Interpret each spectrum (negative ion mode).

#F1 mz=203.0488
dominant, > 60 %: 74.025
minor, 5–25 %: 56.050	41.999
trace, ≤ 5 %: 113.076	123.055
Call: C7H11N2O3S-; most likely C7H12N2O3S as [M-H]-. No structure assigned. Retention 3.8 min.
Fragment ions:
- m/z 123.055 C6H7N2O- (loss of CH4O2S)
- m/z 74.025 C2H4NO2-
- m/z 56.050 C3H6N-
- m/z 41.999 CNO-
Ranked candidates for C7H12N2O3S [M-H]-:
- O=C(O)CNC(=O)C1CCSCN1 (in silico) 13%
- 2-[(2-methyl-1,3-thiazolidine-4-carbonyl)amino]acetic acid, CC1NC(C(=O)NCC(=O)O)CS1 6%
- something else 81%

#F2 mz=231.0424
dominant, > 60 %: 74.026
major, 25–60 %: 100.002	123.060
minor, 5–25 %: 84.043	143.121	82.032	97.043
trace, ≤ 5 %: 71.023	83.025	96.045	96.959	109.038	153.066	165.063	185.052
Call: C8H11N2O4S-; most likely C8H12N2O4S as [M-H]-. No structure assigned. Retention 3.8 min.
Fragment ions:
- m/z 153.066 C7H9N2O2- (loss of CH2O2S)
- m/z 100.002 C3H2NO3-
- m/z 96.959 HO4S-
- m/z 96.045 C5H6NO-
- m/z 83.025 C3H3N2O-
- m/z 74.026 C2H4NO2-

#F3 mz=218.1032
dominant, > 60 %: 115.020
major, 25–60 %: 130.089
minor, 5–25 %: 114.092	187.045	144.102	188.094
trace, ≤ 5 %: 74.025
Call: C9H16NO5-; most likely C9H17NO5 as [M-H]-. No structure assigned. Retention 3.8 min.
Fragment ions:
- m/z 188.094 C8H14NO4- (loss of CH2O)
- m/z 144.102 C7H14NO2- (loss of C2H2O3)
- m/z 114.092 C6H12NO-
- m/z 74.025 C2H4NO2-
Ranked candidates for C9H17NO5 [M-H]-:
- 2-(2,3-dihydroxypropanoylamino)-3-methylpentanoic acid, CCC(C)C(NC(=O)C(O)CO)C(=O)O 21%
- 2-(2,3-dihydroxypropanoylamino)-4-methylpentanoic acid, CC(C)CC(NC(=O)C(O)CO)C(=O)O (in silico) 5%
- something else 74%

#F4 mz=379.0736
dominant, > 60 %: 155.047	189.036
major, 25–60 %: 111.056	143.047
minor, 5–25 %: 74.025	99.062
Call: The ion is C12H19N4O6S2-. Retention 3.9 min.
Fragment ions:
- m/z 155.047 C6H7N2O3-
- m/z 143.047 C5H7N2O3-
- m/z 111.056 C5H7N2O-
- m/z 74.025 C2H4NO2-

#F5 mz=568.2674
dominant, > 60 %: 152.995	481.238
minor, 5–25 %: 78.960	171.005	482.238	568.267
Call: LPS 22:6, C28H44NO9P, [M-H]- (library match). Double-bond position and branching are not determined. Retention 3.9 min.
Fragment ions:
- m/z 568.267 C28H43NO9P- (precursor)
- m/z 171.005 C3H8O6P-
- m/z 152.995 C3H6O5P-

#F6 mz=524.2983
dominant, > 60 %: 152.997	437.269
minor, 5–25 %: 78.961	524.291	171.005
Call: Lipid LPS 18:0 (C24H48NO9P, [M-H]-), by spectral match. Retention 3.9 min.
Fragment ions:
- m/z 437.269 C21H42O7P- (loss of C3H5NO2)
- m/z 152.997 C3H6O5P-

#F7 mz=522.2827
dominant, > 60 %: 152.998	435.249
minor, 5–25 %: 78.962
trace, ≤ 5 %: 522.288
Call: LPS 18:1, C24H46NO9P, [M-H]- (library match). Retention 3.9 min.
Fragment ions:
- m/z 522.288 C24H45NO9P- (precursor)
- m/z 435.249 C21H40O7P- (loss of C3H5NO2)

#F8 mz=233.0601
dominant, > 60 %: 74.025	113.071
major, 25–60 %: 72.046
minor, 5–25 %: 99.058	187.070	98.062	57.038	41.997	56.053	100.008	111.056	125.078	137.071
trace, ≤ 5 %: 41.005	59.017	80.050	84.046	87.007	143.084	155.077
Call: C8H13N2O4S-; most likely C8H14N2O4S as [M-H]-. No structure assigned. Likely class: Carboxylic acids and derivatives. Retention 4.0 min.
Fragment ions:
- m/z 143.084 C6H11N2O2- (loss of C2H2O2S)
- m/z 137.071 C7H9N2O- (loss of CH4O3S)
- m/z 113.071 C5H9N2O-
- m/z 111.056 C5H7N2O-
- m/z 99.058 C4H7N2O-
- m/z 98.062 C5H8NO-
- m/z 87.007 C3H3O3-
- m/z 84.046 C4H6NO-
- m/z 80.050 C5H6N-
- m/z 74.025 C2H4NO2-
- m/z 72.046 C3H6NO-
- m/z 41.005 C2HO-

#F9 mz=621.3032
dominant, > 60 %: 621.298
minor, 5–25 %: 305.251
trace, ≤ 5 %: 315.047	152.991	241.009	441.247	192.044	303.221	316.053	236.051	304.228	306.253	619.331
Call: [M-H]- of LPI 20:3, C29H51O12P (rule-based lipid annotation). Double-bond position and branching are not determined. Retention 4.0 min.
Fragment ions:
- m/z 621.298 C29H50O12P- (precursor)
- m/z 441.247 C23H37O8-
- m/z 305.251 C20H33O2-

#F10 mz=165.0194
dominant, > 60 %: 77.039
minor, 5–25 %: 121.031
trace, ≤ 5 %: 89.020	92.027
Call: C8H5O4-; most likely C8H6O4 as [M-H]-. No structure assigned. Retention 4.0 min.
Fragment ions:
- m/z 77.039 C6H5- (loss of C2O4)
Ranked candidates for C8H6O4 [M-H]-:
- Terephthalic acid, O=C(O)c1ccc(C(=O)O)cc1 34%
- O=C(O)C=C1C=CC(C(=O)O)=C1 5%
- something else 61%

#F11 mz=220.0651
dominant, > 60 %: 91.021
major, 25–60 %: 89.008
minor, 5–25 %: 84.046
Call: C8H14NO4S-; most likely C8H15NO4S as [M-H]-. No structure assigned. Likely class: Carboxylic acids and derivatives. Retention 4.0 min.
Fragment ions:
- m/z 91.021 C3H7OS-
- m/z 84.046 C4H6NO-
Ranked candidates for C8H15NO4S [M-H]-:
- N-Acetyl-S- (3-hydroxypropyl)-cysteine, CC(=O)NC(CSCCCO)C(=O)O 45%
- N-Acetyl-S-(2-hydroxypropyl)-cysteine, CC(=O)NC(CSCC(C)O)C(=O)O 19%
- something else 36%

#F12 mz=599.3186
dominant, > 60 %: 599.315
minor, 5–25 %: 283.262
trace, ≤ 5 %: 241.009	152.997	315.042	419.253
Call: Lipid: LPI 18:0 (C27H53O12P, [M-H]-). Retention 4.0 min.
Fragment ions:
- m/z 599.315 C27H52O12P- (precursor)
- m/z 283.262 C18H35O2-
- m/z 152.997 C3H6O5P-

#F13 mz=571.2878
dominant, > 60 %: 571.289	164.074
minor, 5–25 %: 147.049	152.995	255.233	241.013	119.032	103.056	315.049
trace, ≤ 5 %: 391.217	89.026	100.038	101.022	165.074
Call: Fragments are those of a lysophosphatidylinositol. Mass fits LPI 16:0, C25H49O12P, as [M-H]-. The spectrum gives chain length, not branching or attachment site. Retention 4.1 min.
Fragment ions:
- m/z 571.289 C25H48O12P- (precursor)
- m/z 315.049 C9H16O10P-
- m/z 255.233 C16H31O2-
- m/z 152.995 C3H6O5P-
- m/z 103.056 C8H7-
- m/z 89.026 C3H5O3-

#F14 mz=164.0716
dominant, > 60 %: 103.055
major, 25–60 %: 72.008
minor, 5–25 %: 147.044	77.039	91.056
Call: The ion is C9H10NO2-. Retention 4.1 min.
Fragment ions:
- m/z 147.044 C9H7O2- (loss of NH3)
- m/z 103.055 C8H7- (loss of CH3NO2)
- m/z 91.056 C7H7- (loss of C2H3NO2)
- m/z 77.039 C6H5- (loss of C3H5NO2)
- m/z 72.008 C2H2NO2- (loss of C7H8)

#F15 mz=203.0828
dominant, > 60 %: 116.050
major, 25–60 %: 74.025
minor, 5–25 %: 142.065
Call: [M-H]- of Tryptophan (C11H12N2O2); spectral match. c1(CC(N)C(=O)O)c[nH]c2ccccc12. Retention 4.1 min.
Fragment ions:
- m/z 142.065 C10H8N- (loss of CH3NO2)
- m/z 116.050 C8H6N- (*c1c[nH]c2ccccc12)
- m/z 74.025 C2H4NO2- glycinate

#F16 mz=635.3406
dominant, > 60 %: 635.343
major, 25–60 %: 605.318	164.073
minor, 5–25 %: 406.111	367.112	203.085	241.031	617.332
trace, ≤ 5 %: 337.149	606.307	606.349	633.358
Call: Formula C36H46F2N4O4 ([M-H]-), rings plus double bonds: 15. No structure assigned. Retention 4.1 min.
Fragment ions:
- m/z 635.343 C36H45F2N4O4- (precursor)
- m/z 617.332 C36H43F2N4O3- (loss of H2O)
- m/z 164.073 C6H11FNO3-

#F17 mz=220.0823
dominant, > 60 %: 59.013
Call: The ion is C8H14NO6-. Retention 4.2 min.
Fragment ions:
- m/z 59.013 C2H3O2-

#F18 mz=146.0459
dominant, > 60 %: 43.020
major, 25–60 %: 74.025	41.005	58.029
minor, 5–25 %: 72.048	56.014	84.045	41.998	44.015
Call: The ion is C5H8NO4-. Possibly formed in the source. Retention 4.5 min.
Fragment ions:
- m/z 84.045 C4H6NO- (loss of CH2O3)
- m/z 74.025 C2H4NO2- (loss of C3H4O2)
- m/z 58.029 C2H4NO- (loss of C3H4O3)
- m/z 56.014 C2H2NO- (loss of C3H6O3)
- m/z 44.015 CH2NO-
- m/z 43.020 C2H3O-
- m/z 41.998 CNO-

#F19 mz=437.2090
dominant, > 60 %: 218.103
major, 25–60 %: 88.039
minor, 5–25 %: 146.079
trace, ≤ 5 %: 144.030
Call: The ion is C18H33N2O10-. Likely class: Organooxygen compounds. Retention 4.5 min.
Fragment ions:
- m/z 218.103 C9H16NO5-
- m/z 144.030 C5H6NO4-
- m/z 88.039 C3H6NO2-

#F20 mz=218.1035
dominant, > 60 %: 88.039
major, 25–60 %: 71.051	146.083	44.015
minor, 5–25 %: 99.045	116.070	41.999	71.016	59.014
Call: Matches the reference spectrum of pantothenic acid. Formula C9H17NO5, ion [M-H]-, structure CC(C)(CO)C(O)C(=O)NCCC(=O)O. Retention 4.5 min.
Fragment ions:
- m/z 146.083 C6H12NO3- (*NC(=O)C(O)C(C)(C)CO)
- m/z 99.045 C5H7O2-
- m/z 88.039 C3H6NO2-
- m/z 71.051 C4H7O- (*C(C)(C)CO)
- m/z 59.014 C2H3O2- acetate or sugar cross-ring ion
- m/z 44.015 CH2NO-
- m/z 41.999 CNO- cyanate

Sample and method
Source: Homo sapiens
Mass spectrometer: ABI Sciex 6600 TripleTOF
Study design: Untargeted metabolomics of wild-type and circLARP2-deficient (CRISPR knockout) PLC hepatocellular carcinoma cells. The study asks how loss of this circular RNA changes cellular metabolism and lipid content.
Genotype: wild type
Material: Cultured cells
Strain: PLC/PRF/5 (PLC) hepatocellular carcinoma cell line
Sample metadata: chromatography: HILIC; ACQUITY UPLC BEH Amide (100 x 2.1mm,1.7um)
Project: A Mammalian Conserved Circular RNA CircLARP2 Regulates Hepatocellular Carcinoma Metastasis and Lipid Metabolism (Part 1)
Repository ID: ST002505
